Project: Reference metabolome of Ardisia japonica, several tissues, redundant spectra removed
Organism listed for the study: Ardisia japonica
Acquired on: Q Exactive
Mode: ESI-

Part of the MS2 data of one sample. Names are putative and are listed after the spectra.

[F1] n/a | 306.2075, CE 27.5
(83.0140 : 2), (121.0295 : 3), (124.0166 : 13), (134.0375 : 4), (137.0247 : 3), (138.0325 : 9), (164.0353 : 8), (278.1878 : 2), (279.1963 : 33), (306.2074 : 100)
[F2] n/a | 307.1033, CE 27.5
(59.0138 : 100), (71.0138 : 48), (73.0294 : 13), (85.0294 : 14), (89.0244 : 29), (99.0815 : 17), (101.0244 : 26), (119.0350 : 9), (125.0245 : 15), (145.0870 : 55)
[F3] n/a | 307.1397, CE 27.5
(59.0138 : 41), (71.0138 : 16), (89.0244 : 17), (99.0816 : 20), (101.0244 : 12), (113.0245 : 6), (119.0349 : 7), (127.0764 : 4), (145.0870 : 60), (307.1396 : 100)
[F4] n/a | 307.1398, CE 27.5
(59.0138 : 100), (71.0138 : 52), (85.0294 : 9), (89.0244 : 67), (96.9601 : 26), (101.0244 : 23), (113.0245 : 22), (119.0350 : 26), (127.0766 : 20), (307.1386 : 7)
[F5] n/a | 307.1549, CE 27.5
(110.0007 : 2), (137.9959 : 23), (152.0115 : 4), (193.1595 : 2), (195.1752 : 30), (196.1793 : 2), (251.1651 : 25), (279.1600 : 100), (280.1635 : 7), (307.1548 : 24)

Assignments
F1 (306.2075): Ion C18H28NO3-, likely [M-H]- of C18H29NO3; structure open. Estimated probability 0.97.
Peaks: 306.2074 = C18H28NO3- (precursor) | 279.1963 = C17H27O3- loss of HCN | 164.0353 = C8H6NO3- | 138.0325 = C7H6O3-• | 137.0247 = C7H5O3- | 134.0375 = C8H6O2-• | 124.0166 = C6H4O3-• | 121.0295 = C7H5O2- | 83.0140 = C4H3O2-
F2 (307.1033): Ion C12H19O9-, likely [M-H]- of C12H20O9; structure open. Estimated probability 0.93.
Peaks: 145.0870 = C7H13O3- | 125.0245 = C6H5O3- | 119.0350 = C4H7O4- | 101.0244 = C4H5O3- | 99.0815 = C6H11O- | 89.0244 = C3H5O3- | 85.0294 = C4H5O2- | 73.0294 = C3H5O2- | 71.0138 = C3H3O2- | 59.0138 = C2H3O2-
F3 (307.1397): Ion C13H23O8-, likely [M-H]- of C13H24O8; structure open.
Peaks: 307.1396 = C13H23O8- (precursor) | 145.0870 = C7H13O3- | 127.0764 = C7H11O2- | 119.0349 = C4H7O4- | 113.0245 = C5H5O3- | 101.0244 = C4H5O3- | 99.0816 = C6H11O- | 89.0244 = C3H5O3- | 71.0138 = C3H3O2- | 59.0138 = C2H3O2-
F4 (307.1398): Ion C13H23O8-, likely [M-H]- of C13H24O8; structure open. Estimated probability 0.99.
Peaks: 307.1386 = C13H23O8- (precursor) | 127.0766 = C7H11O2- | 119.0350 = C4H7O4- | 113.0245 = C5H5O3- | 101.0244 = C4H5O3- | 89.0244 = C3H5O3- | 85.0294 = C4H5O2- | 71.0138 = C3H3O2- | 59.0138 = C2H3O2-
F5 (307.1549): Ion formula probably C17H23O5-.
Peaks: 307.1548 = C17H23O5- (precursor) | 279.1600 = C16H23O4- loss of CO | 251.1651 = C15H23O3- loss of C2O2
